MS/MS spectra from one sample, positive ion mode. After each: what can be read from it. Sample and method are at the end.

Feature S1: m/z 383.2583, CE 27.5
[67.0550,340] <C5H7+>|[79.0550,248] <C6H7+>|[81.0705,296] <C6H9+>|[91.0547,381] <C7H7+>|[93.0704,855] <C7H9+>
[95.0497,285] <C6H7O+>|[95.0861,325] <C7H11+>|[105.0703,673] <C8H9+>|[107.0860,303] <C8H11+>|[109.0653,278] <C7H9O+>
[119.0859,459] <C9H11+>|[121.0652,226] <C8H9O+>|[121.1016,335] <C9H13+>|[123.0808,292] <C8H11O+>|[145.1009,259] <C11H13+>
[147.0806,227] <C10H11O+>|[151.0757,312] <C9H11O2+>|[157.1016,312] <C12H13+>|[165.0911,457] <C10H13O2+>|[203.1435,261] <C14H19O+ (C11H16O2 lost)>
[221.1537,999] <C14H21O2+ (C11H14O lost)>|[383.2583,771] <C25H35O3+ precursor>
Call: Likely formula C25H34O3 ([M+H]+, ion C25H35O3+). Likely class: Prenol lipids. (p = 0.74).
Ranked candidates for C25H34O3 [M+H]+: 0.25 5,6-epoxy-3-hydroxy-5,6-dihydro-12'-apo-beta-caroten-12'-al, CC(C=O)=CC=CC=C(C)C=CC=C(C)C=CC12OC1(C)CC(O)CC2(C)C; 0.04 CC(C=O)=CC=CC=C(C)C=CC=C(C)C=C=C1C(C)(C)CC(O)CC1(C)O; 0.03 CC(C=CC=C(C)C=CC1=C(C)C(=O)C(O)CC1(C)C)=CC=CC=C(C)CO (in silico); 0.68 something else

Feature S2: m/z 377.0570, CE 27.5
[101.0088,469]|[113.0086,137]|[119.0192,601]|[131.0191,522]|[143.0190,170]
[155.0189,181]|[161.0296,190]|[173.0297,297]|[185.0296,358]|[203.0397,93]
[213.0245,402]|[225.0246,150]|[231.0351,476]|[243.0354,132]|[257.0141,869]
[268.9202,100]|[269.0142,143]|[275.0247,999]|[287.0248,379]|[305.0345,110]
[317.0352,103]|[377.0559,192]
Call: Unknown.

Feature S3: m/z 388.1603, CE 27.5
[55.0187,90] <C3H3O+>|[69.0343,379] <C4H5O+>|[81.0342,260] <C5H5O+>|[85.0291,999] <C4H5O2+>|[87.0083,408] <C3H3O3+>
[93.0704,86] <C7H9+>|[97.0289,289] <C5H5O2+>|[99.0444,132] <C5H7O2+>|[105.0187,745] <C3H5O4+>|[105.0703,330] <C8H9+>
[109.0288,282] <C6H5O2+>|[121.1012,119] <C9H13+>|[127.0392,790] <C6H7O3+>|[138.1277,137]|[145.0495,399] <C6H9O4+>
[159.0287,143] <C6H7O5+>|[162.1277,161] <C11H16N+>|[204.1384,981] <C13H18NO+ (C4H8O8 lost)>|[231.0497,309] <C9H11O7+ (C8H15NO2 lost)>|[249.0599,112] <C9H13O8+ (C8H13NO lost)>
[260.1646,165]|[275.1277,124] <C16H19O4+ (CH7NO5 lost)>
Call: The ion is C17H26NO9+. Likely class: Organooxygen compounds. (p = 1.00).

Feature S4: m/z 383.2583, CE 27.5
[67.0551,486] <C5H7+>|[79.0549,256] <C6H7+>|[81.0707,332] <C6H9+>|[91.0549,353] <C7H7+>|[93.0705,870] <C7H9+>
[95.0860,393] <C7H11+>|[105.0702,725] <C8H9+>|[107.0860,426] <C8H11+>|[109.0653,295] <C7H9O+>|[109.1016,514] <C8H13+>
[119.0859,416] <C9H11+>|[121.1015,390] <C9H13+>|[131.0857,286] <C10H11+>|[133.1014,280] <C10H13+>|[145.1013,342] <C11H13+>
[147.0807,284] <C10H11O+>|[151.0755,361] <C9H11O2+>|[157.1012,422] <C12H13+>|[165.0914,345] <C10H13O2+>|[203.1434,304] <C14H19O+ (C11H16O2 lost)>
[221.1536,938] <C14H21O2+ (C11H14O lost)>|[383.2581,999] <C25H35O3+ precursor>
Call: Likely formula C25H34O3 ([M+H]+, ion C25H35O3+). Likely class: Prenol lipids. (p = 0.74).
Ranked candidates for C25H34O3 [M+H]+: 0.25 5,6-epoxy-3-hydroxy-5,6-dihydro-12'-apo-beta-caroten-12'-al, CC(C=O)=CC=CC=C(C)C=CC=C(C)C=CC12OC1(C)CC(O)CC2(C)C; 0.04 CC(C=O)=CC=CC=C(C)C=CC=C(C)C=C=C1C(C)(C)CC(O)CC1(C)O; 0.03 CC(C=CC=C(C)C=CC1=C(C)C(=O)C(O)CC1(C)C)=CC=CC=C(C)CO (in silico); 0.68 something else

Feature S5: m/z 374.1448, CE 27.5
[69.0707,61] <C5H9+>|[71.0501,66] <C4H7O+>|[72.0816,65]|[81.0707,67] <C6H9+>|[85.0291,59] <C4H5O2+>
[86.0971,162]|[91.0547,110] <C7H7+>|[93.0704,75] <C7H9+>|[95.0861,97] <C7H11+>|[99.0446,167] <C5H7O2+>
[105.0703,999] <C8H9+>|[107.0861,73] <C8H11+>|[119.0859,55] <C9H11+>|[121.1015,54] <C9H13+>|[123.0808,106] <C8H11O+>
[133.0649,56] <C9H9O+>|[133.1013,631] <C10H13+>|[161.0963,430] <C11H13O+>|[163.1119,420] <C11H15O+>|[177.1640,73] <C13H21+ (C3H3NO9 lost)>
[179.1068,811] <C11H15O2+ (C5H9NO7 lost)>|[189.0905,62] <C12H13O2+ (C4H11NO7 lost)>
Call: The ion is best explained as C16H24NO9+.

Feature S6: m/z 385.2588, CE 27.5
[55.0551,136] <C4H7+>|[67.0551,236] <C5H7+>|[69.0706,111] <C5H9+>|[71.0864,141] <C5H11+>|[79.0549,168] <C6H7+>
[81.0705,258] <C6H9+>|[91.0551,116] <C7H7+>|[93.0705,315] <C7H9+>|[95.0498,105] <C6H7O+>|[95.0861,180] <C7H11+>
[97.0290,124] <C5H5O2+>|[105.0704,148] <C8H9+>|[109.0651,170] <C7H9O+>|[111.0445,166] <C6H7O2+>|[121.0650,160] <C8H9O+>
[121.1018,111] <C9H13+>|[131.0854,115] <C10H11+>|[149.0960,126] <C10H13O+>|[165.1279,154] <C11H17O+>|[181.1224,999] <C11H17O2+>
[305.2112,222] <C19H29O3+ (C2H8O3 lost)>|[351.2531,665]
Call: Likely formula C21H36O6 ([M+H]+, ion C21H37O6+). (p = 0.80).

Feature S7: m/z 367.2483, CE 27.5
[55.0551,336] <C4H7+>|[57.0344,156] <C3H5O+>|[67.0551,303] <C5H7+>|[69.0707,80] <C5H9+>|[71.0864,449] <C5H11+>
[79.0550,283] <C6H7+>|[81.0706,290] <C6H9+>|[83.0862,118] <C6H11+>|[91.0549,114] <C7H7+>|[93.0705,122] <C7H9+>
[95.0497,84] <C6H7O+>|[95.0861,133] <C7H11+>|[97.1018,213] <C7H13+>|[99.0810,299] <C6H11O+>|[105.0704,79] <C8H9+>
[107.0859,155] <C8H11+>|[109.1015,84] <C8H13+>|[125.0964,195] <C8H13O+>|[189.1123,160] <C9H17O4+ (C12H18O lost)>|[275.2007,155] <C18H27O2+ (C3H8O3 lost)>
[293.2111,999] <C18H29O3+ (C3H6O2 lost)>|[367.2481,352] <C21H35O5+ precursor>
Call: The ion is C21H35O5+. (p = 0.96).

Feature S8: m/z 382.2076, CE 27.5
[53.0395,49] <C4H5+>|[55.0186,63] <C3H3O+>|[57.0344,48] <C3H5O+>|[61.0292,51] <C2H5O2+>|[69.0343,365] <C4H5O+>
[71.0499,42] <C4H7O+>|[73.0292,62] <C3H5O2+>|[81.0342,223] <C5H5O+>|[85.0291,999] <C4H5O2+>|[87.0083,452] <C3H3O3+>
[97.0290,330] <C5H5O2+>|[99.0445,148] <C5H7O2+>|[105.0187,829] <C3H5O4+>|[109.0288,262] <C6H5O2+>|[127.0392,805] <C6H7O3+>
[145.0497,382] <C6H9O4+>|[159.0291,137] <C6H7O5+>|[189.0395,46] <C7H9O6+ (C9H23NO3 lost)>|[231.0500,248]|[249.0603,67]
Call: Likely formula C16H28O9 ([M+NH4]+, ion C16H32NO9+). (p = 0.99).

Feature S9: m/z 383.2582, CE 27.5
[67.0550,306] <C5H7+>|[79.0549,305] <C6H7+>|[81.0706,344] <C6H9+>|[91.0548,476] <C7H7+>|[93.0704,999] <C7H9+>
[95.0497,322] <C6H7O+>|[95.0860,365] <C7H11+>|[105.0703,825] <C8H9+>|[107.0859,470] <C8H11+>|[109.0652,255] <C7H9O+>
[119.0858,599] <C9H11+>|[121.1014,440] <C9H13+>|[123.0806,297] <C8H11O+>|[131.0856,266] <C10H11+>|[133.1014,284] <C10H13+>
[143.0857,246] <C11H11+>|[145.1012,410] <C11H13+>|[151.0753,294] <C9H11O2+>|[157.1012,416] <C12H13+>|[165.0912,289] <C10H13O2+>
[221.1534,682] <C14H21O2+ (C11H14O lost)>|[383.2579,811] <C25H35O3+ precursor>
Call: Likely formula C25H34O3 ([M+H]+, ion C25H35O3+). Likely class: Prenol lipids. (p = 0.74).
Ranked candidates for C25H34O3 [M+H]+: 0.25 5,6-epoxy-3-hydroxy-5,6-dihydro-12'-apo-beta-caroten-12'-al, CC(C=O)=CC=CC=C(C)C=CC=C(C)C=CC12OC1(C)CC(O)CC2(C)C; 0.04 CC(C=O)=CC=CC=C(C)C=CC=C(C)C=C=C1C(C)(C)CC(O)CC1(C)O; 0.03 CC(C=CC=C(C)C=CC1=C(C)C(=O)C(O)CC1(C)C)=CC=CC=C(C)CO (in silico); 0.68 something else

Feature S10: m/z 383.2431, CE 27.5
[55.0551,581] <C4H7+>|[67.0551,653] <C5H7+>|[69.0707,379] <C5H9+>|[79.0550,570] <C6H7+>|[81.0706,999] <C6H9+>
[83.0498,272] <C5H7O+>|[83.0862,313] <C6H11+>|[91.0548,289] <C7H7+>|[93.0704,420] <C7H9+>|[95.0498,248] <C6H7O+>
[95.0862,326] <C7H11+>|[97.1017,451] <C7H13+>|[105.0703,248] <C8H9+>|[107.0860,296] <C8H11+>|[111.0444,242] <C6H7O2+>
[123.0807,569] <C8H11O+>|[125.0963,452] <C8H13O+>|[163.1120,263] <C11H15O+>|[189.1123,569] <C9H17O4+ (C12H18O2 lost)>|[273.1850,264] <C18H25O2+ (C3H10O4 lost)>
[291.1956,785] <C18H27O3+ (C3H8O3 lost)>|[383.2424,450] <C21H35O6+ precursor>
Call: The ion is C21H35O6+. (p = 1.00).

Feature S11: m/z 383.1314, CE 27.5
[69.0344,13] <C4H5O+>|[69.9229,30]|[85.0289,14] <C4H5O2+>|[136.0618,142]|[137.0666,45]
[145.0286,29] <C9H5O2+>|[177.0550,31] <C10H9O3+>|[185.0422,281] <C6H10NaO5+ (C10H14O4 lost)>|[220.1201,43]|[221.0419,145] <C9H10NaO5+ (C7H14O4 lost)>
[221.0784,15] <C10H14NaO4+ (C6H10O5 lost)>|[221.1226,105]|[267.0863,28] <C13H15O6+ (C3H9NaO3 lost)>|[383.1313,999] <C16H24NaO9+ precursor>
Call: Likely formula C16H24O9 ([M+Na]+, ion C16H24NaO9+). (p = 0.92).

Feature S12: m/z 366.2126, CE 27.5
[67.0551,84] <C5H7+>|[71.0500,84] <C4H7O+>|[81.0705,313] <C6H9+>|[85.0291,142] <C4H5O2+>|[86.0971,87]
[93.0705,112] <C7H9+>|[95.0861,703] <C7H11+>|[99.0447,112] <C5H7O2+>|[109.1016,312] <C8H13+>|[113.0600,120] <C6H9O2+>
[120.0809,82]|[123.1171,607] <C9H15+>|[133.1015,114] <C10H13+>|[151.1118,490] <C10H15O+>|[169.1223,999] <C10H17O2+ (C6H15NO6 lost)>
[173.1285,125]|[185.0809,109] <C9H13O4+ (C7H19NO4 lost)>|[203.0914,166] <C9H15O5+ (C7H17NO3 lost)>|[296.0685,145]|[324.0628,170]
[331.1393,87]|[339.0868,132]
Call: Likely formula C16H28O8 ([M+NH4]+, ion C16H32NO8+). (p = 0.95).

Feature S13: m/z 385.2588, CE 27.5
[55.0551,115] <C4H7+>|[67.0551,172] <C5H7+>|[69.0706,60] <C5H9+>|[71.0863,140] <C5H11+>|[79.0550,101] <C6H7+>
[81.0706,113] <C6H9+>|[91.0548,71] <C7H7+>|[93.0705,75] <C7H9+>|[95.0494,57] <C6H7O+>|[95.0861,74] <C7H11+>
[97.1017,57] <C7H13+>|[99.0810,100] <C6H11O+>|[107.0860,60] <C8H11+>|[109.1015,60] <C8H13+>|[121.0652,71] <C8H9O+>
[151.0752,82] <C9H11O2+>|[181.0861,89] <C10H13O3+>|[189.1122,56] <C9H17O4+ (C12H20O2 lost)>|[275.2008,122] <C18H27O2+ (C3H10O4 lost)>|[293.2111,999] <C18H29O3+ (C3H8O3 lost)>
[294.2137,64]|[367.2482,274] <C21H35O5+ (H2O lost)>
Call: The ion is C21H37O6+. (p = 1.00).

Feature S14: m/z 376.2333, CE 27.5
[55.0551,239] <C4H7+>|[67.0550,108] <C5H7+>|[69.0708,103] <C5H9+>|[79.0550,152] <C6H7+>|[81.0706,162] <C6H9+>
[83.0862,136] <C6H11+>|[91.0547,81] <C7H7+>|[93.0706,124] <C7H9+>|[95.0862,105] <C7H11+>|[97.1018,226] <C7H13+>
[107.0860,136] <C8H11+>|[109.0652,93] <C7H9O+>|[111.0809,184] <C7H11O+>|[123.0806,104] <C8H11O+>|[125.0964,242] <C8H13O+>
[135.0806,199] <C9H11O+>|[189.1125,215] <C9H17O4+ (C9H17NO3 lost)>|[227.1278,999] <C12H19O4+ (C6H15NO3 lost)>|[259.1697,84] <C17H23O2+ (CH11NO5 lost)>|[287.1646,273] <C18H23O3+ (H11NO4 lost)>
[305.1749,454] <C18H25O4+ (H9NO3 lost)>|[323.1851,252] <C18H27O5+ (2 H2O + NH3 lost)>
Call: Likely formula C18H30O7 ([M+NH4]+, ion C18H34NO7+). (p = 0.97).

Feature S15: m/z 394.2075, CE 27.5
[53.0394,60] <C4H5+>|[55.0187,75] <C3H3O+>|[55.0551,74] <C4H7+>|[57.0342,49] <C3H5O+>|[61.0292,87] <C2H5O2+>
[69.0343,294] <C4H5O+>|[69.0707,344] <C5H9+>|[71.0499,60] <C4H7O+>|[73.0293,56] <C3H5O2+>|[81.0342,205] <C5H5O+>
[85.0291,999] <C4H5O2+>|[87.0083,430] <C3H3O3+>|[97.0289,314] <C5H5O2+>|[99.0446,171] <C5H7O2+>|[105.0187,768] <C3H5O4+>
[109.0288,257] <C6H5O2+>|[111.1172,55] <C8H15+>|[127.0391,771] <C6H7O3+>|[145.0496,435] <C6H9O4+>|[159.0287,144] <C6H7O5+>
[231.0501,297]|[249.0603,118] <C9H13O8+ (C8H19NO lost)>
Call: Likely formula C17H28O9 ([M+NH4]+, ion C17H32NO9+). (p = 0.98).
Ranked candidates for C17H28O9 [M+NH4]+: 0.14 C=CCCCCCCOC1OC(COC(=O)CC(=O)O)C(O)C(O)C1O (in silico); 0.86 something else

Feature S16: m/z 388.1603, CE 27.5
[55.0187,90] <C3H3O+>|[69.0343,379] <C4H5O+>|[81.0342,260] <C5H5O+>|[85.0291,999] <C4H5O2+>|[87.0083,408] <C3H3O3+>
[93.0704,86] <C7H9+>|[97.0289,289] <C5H5O2+>|[99.0444,132] <C5H7O2+>|[105.0187,745] <C3H5O4+>|[105.0703,330] <C8H9+>
[109.0288,282] <C6H5O2+>|[121.1012,119] <C9H13+>|[127.0392,790] <C6H7O3+>|[138.1277,137]|[145.0495,399] <C6H9O4+>
[159.0287,143] <C6H7O5+>|[162.1277,161] <C11H16N+>|[204.1384,981] <C13H18NO+ (C4H8O8 lost)>|[231.0497,309] <C9H11O7+ (C8H15NO2 lost)>|[249.0599,112] <C9H13O8+ (C8H13NO lost)>
[260.1646,165]|[275.1277,124] <C16H19O4+ (CH7NO5 lost)>
Call: The ion is C17H26NO9+. Likely class: Organooxygen compounds. (p = 1.00).

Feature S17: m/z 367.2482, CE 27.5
[55.0552,240] <C4H7+>|[57.0343,88] <C3H5O+>|[67.0550,220] <C5H7+>|[69.0708,273] <C5H9+>|[71.0864,291] <C5H11+>
[79.0549,127] <C6H7+>|[81.0706,222] <C6H9+>|[83.0863,72] <C6H11+>|[91.0548,103] <C7H7+>|[93.0706,134] <C7H9+>
[95.0862,116] <C7H11+>|[97.1018,89] <C7H13+>|[99.0809,225] <C6H11O+>|[105.0704,107] <C8H9+>|[107.0861,130] <C8H11+>
[109.1017,84] <C8H13+>|[119.0858,72] <C9H11+>|[121.1014,87] <C9H13+>|[275.2006,102] <C18H27O2+ (C3H8O3 lost)>|[293.2109,999] <C18H29O3+ (C3H6O2 lost)>
[349.2157,68]|[367.2516,436] <C21H35O5+ precursor>
Call: The ion is C21H35O5+. (p = 0.96).

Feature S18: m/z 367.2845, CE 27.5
[55.0552,166] <C4H7+>|[57.0706,107] <C4H9+>|[67.0551,221] <C5H7+>|[69.0707,267] <C5H9+>|[81.0706,330] <C6H9+>
[83.0861,156] <C6H11+>|[85.1018,161] <C6H13+>|[91.0548,107] <C7H7+>|[93.0705,199] <C7H9+>|[95.0861,306] <C7H11+>
[105.0704,161] <C8H9+>|[107.0861,185] <C8H11+>|[109.0652,288] <C7H9O+>|[109.1017,116] <C8H13+>|[113.0965,170] <C7H13O+>
[119.0859,180] <C9H11+>|[133.1013,113] <C10H13+>|[179.1431,407] <C12H19O+ (C10H20O3 lost)>|[209.1901,124] <C14H25O+ (C8H14O3 lost)>|[303.2687,213] <C21H35O+ (CH2O2 + H2O lost)>
[331.2628,814] <C22H35O2+ (2 H2O lost)>|[349.2740,999] <C22H37O3+ (H2O lost)>
Call: The ion is C22H39O4+. (p = 0.98).

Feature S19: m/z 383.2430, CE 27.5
[55.0187,197] <C3H3O+>|[55.0551,282] <C4H7+>|[57.0344,375] <C3H5O+>|[67.0551,683] <C5H7+>|[69.0707,275] <C5H9+>
[79.0549,611] <C6H7+>|[81.0706,999] <C6H9+>|[91.0548,461] <C7H7+>|[93.0704,583] <C7H9+>|[95.0497,298] <C6H7O+>
[95.0861,407] <C7H11+>|[97.0653,359] <C6H9O+>|[105.0702,374] <C8H9+>|[107.0859,319] <C8H11+>|[109.0652,546] <C7H9O+>
[119.0859,214] <C9H11+>|[121.1014,197] <C9H13+>|[123.0807,217] <C8H11O+>|[273.1848,505] <C18H25O2+ (C3H10O4 lost)>|[291.1954,722] <C18H27O3+ (C3H8O3 lost)>
[365.2324,562] <C21H33O5+ (H2O lost)>|[383.2432,243] <C21H35O6+ precursor>
Call: The ion is C21H35O6+. (p = 1.00).

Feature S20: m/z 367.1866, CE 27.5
[100.0761,49] <C5H10NO+>|[117.0337,157] <C8H5O+>|[145.0285,648] <C9H5O2+>|[149.0597,64] <C9H9O2+>|[162.0310,69]
[177.0548,999] <C10H9O3+ (C8H18N2O3 lost)>|[178.0578,53]|[219.0657,134] <C12H11O4+ (C6H16N2O2 lost)>|[251.0915,810] <C13H15O5+ (C5H12N2O lost)>|[252.0949,42]
[350.1595,138] <C18H24NO6+ (NH3 lost)>
Call: The ion is C18H27N2O6+. (p = 0.94).

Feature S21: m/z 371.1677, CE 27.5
[107.0496,14] <C7H7O+>|[137.0598,58] <C8H9O2+>|[156.0571,21] <C11H8O+•>|[159.0805,17] <C11H11O+>|[167.0703,34] <C9H11O3+>
[181.0498,14] <C9H9O4+ (C7H19NaO4 lost)>|[187.0760,13] <C12H11O2+ (C4H17NaO6 lost)>|[191.1042,63] <C10H16NaO2+ (C6H12O6 lost)>|[203.0526,148] <C6H12NaO6+ (C10H16O2 lost)>|[217.0856,47] <C13H13O3+ (C3H15NaO5 lost)>
[247.0964,25] <C14H15O4+ (C2H13NaO4 lost)>|[249.0916,15]|[261.0917,19]|[277.0864,15]|[285.0769,20]
[299.0558,19]|[300.0991,23]|[301.1078,14]|[309.1111,18]|[321.1120,23]
[353.1376,52]|[371.1678,999] <C16H28NaO8+ precursor>
Call: The ion is C16H28NaO8+. (p = 0.91).

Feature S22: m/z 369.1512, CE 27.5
[185.0423,37] <C6H10NaO5+ (C10H16O3 lost)>|[207.0666,46]|[207.0991,860] <C10H16NaO3+ (C6H10O5 lost)>|[208.1027,45]|[369.1523,999] <C16H26NaO8+ precursor>
Call: Likely formula C16H26O8 ([M+Na]+, ion C16H26NaO8+). (p = 0.97).

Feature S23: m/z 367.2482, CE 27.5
[55.0551,647] <C4H7+>|[67.0551,739] <C5H7+>|[69.0707,501] <C5H9+>|[79.0549,674] <C6H7+>|[81.0706,632] <C6H9+>
[83.0498,487] <C5H7O+>|[83.0863,504] <C6H11+>|[91.0549,513] <C7H7+>|[93.0704,753] <C7H9+>|[95.0497,812] <C6H7O+>
[95.0861,364] <C7H11+>|[105.0703,500] <C8H9+>|[107.0860,808] <C8H11+>|[111.0444,532] <C6H7O2+>|[121.1015,444] <C9H13+>
[145.1015,346] <C11H13+>|[149.0964,544] <C10H13O+>|[163.1116,386] <C11H15O+>|[223.1329,792] <C13H19O3+ (C8H16O2 lost)>|[275.2006,999] <C18H27O2+ (C3H8O3 lost)>
[293.2107,391] <C18H29O3+ (C3H6O2 lost)>|[367.2484,520] <C21H35O5+ precursor>
Call: The ion is C21H35O5+. (p = 0.99).

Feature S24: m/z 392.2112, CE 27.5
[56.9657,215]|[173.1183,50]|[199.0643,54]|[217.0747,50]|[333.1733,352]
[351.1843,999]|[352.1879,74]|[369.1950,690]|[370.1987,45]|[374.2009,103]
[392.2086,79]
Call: No confident match or formula.

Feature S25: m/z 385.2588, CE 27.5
[55.0552,271] <C4H7+>|[57.0344,191] <C3H5O+>|[67.0551,696] <C5H7+>|[71.0864,795] <C5H11+>|[79.0549,270] <C6H7+>
[81.0706,338] <C6H9+>|[91.0548,233] <C7H7+>|[93.0706,275] <C7H9+>|[95.0497,198] <C6H7O+>|[95.0861,600] <C7H11+>
[99.0810,663] <C6H11O+>|[109.1016,470] <C8H13+>|[119.0857,191] <C9H11+>|[139.1118,271] <C9H15O+>|[151.1118,283] <C10H15O+>
[155.1065,285] <C9H15O2+>|[177.1275,222] <C12H17O+>|[195.1377,240] <C12H19O2+ (C9H18O4 lost)>|[275.2007,525] <C18H27O2+ (C3H10O4 lost)>|[293.2112,999] <C18H29O3+ (C3H8O3 lost)>
[367.2476,345] <C21H35O5+ (H2O lost)>|[385.2600,399] <C21H37O6+ precursor>
Call: The ion is C21H37O6+. (p = 1.00).

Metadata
Source given for the study: Sagittaria trifolia
MS platform: Q Exactive
Study: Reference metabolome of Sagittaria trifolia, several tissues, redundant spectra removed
